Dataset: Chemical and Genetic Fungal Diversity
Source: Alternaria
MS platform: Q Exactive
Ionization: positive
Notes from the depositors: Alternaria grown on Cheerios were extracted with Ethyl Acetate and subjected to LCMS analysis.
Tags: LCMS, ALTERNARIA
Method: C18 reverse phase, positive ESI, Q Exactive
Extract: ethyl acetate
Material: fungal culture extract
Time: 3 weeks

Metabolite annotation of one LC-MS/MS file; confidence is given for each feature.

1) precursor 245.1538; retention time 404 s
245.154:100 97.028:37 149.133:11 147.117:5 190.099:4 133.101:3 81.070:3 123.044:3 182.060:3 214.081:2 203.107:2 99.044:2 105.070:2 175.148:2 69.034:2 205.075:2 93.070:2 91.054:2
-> Ion formula C16H21O2+; adduct and structure open. Estimated probability 0.99.
Assigned peaks: 69.034 C4H5O+; 81.070 C6H9+; 91.054 C7H7+; 93.070 C7H9+; 97.028 C5H5O2+; 99.044 C5H7O2+; 105.070 C8H9+; 123.044 C7H7O2+; 133.101 C10H13+; 147.117 C11H15+; 149.133 C11H17+; 175.148 C13H19+; 203.107 C13H15O2+; 245.154 C16H21O2+ precursor

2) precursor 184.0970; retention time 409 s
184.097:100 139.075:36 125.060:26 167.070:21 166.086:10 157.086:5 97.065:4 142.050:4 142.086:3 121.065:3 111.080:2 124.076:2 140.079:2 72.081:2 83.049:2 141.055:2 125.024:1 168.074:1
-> C9H14NO3+; most likely C9H13NO3 as [M+H]+. No structure assigned. Estimated probability 0.93.
Assigned peaks: 72.081 C4H10N+; 83.049 C5H7O+; 97.065 C6H9O+; 111.080 C7H11O+; 121.065 C8H9O+; 124.076 C7H10NO+; 125.024 C6H5O3+; 125.060 C7H9O2+; 139.075 C8H11O2+; 141.055 C7H9O3+; 142.050 C6H8NO3+; 142.086 C7H12NO2+; 157.086 C8H13O3+; 166.086 C9H12NO2+; 167.070 C9H11O3+; 184.097 C9H14NO3+ precursor
Chance of each structure for C9H13NO3 [M+H]+: 3-Aipta, CC(=O)C1=C(O)C(C(C)C)NC1=O (15%); not listed (85%)

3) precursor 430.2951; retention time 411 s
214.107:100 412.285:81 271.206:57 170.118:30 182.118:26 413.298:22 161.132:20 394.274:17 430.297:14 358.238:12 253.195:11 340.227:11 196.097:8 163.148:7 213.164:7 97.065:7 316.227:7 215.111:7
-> Level 3: C26H39NO4 | [M+H]+ | CCC(C)c1c(O)c(C(=O)C2C3C(C)CC(C)CC3C=CC2C2(C)OC2C)c(O)n1C or isomer.
Assigned peaks: 97.065 C6H9O+; 161.132 C12H17+; 163.148 C12H19+; 170.118 C9H16NO2+; 182.118 C10H16NO2+; 196.097 C10H14NO3+; 213.164 C16H21+; 214.107 C10H16NO4+; 316.227 C20H30NO2+; 340.227 C22H30NO2+; 358.238 C22H32NO3+; 394.274 C26H36NO2+; 412.285 C26H38NO3+; 430.297 C26H40NO4+ precursor
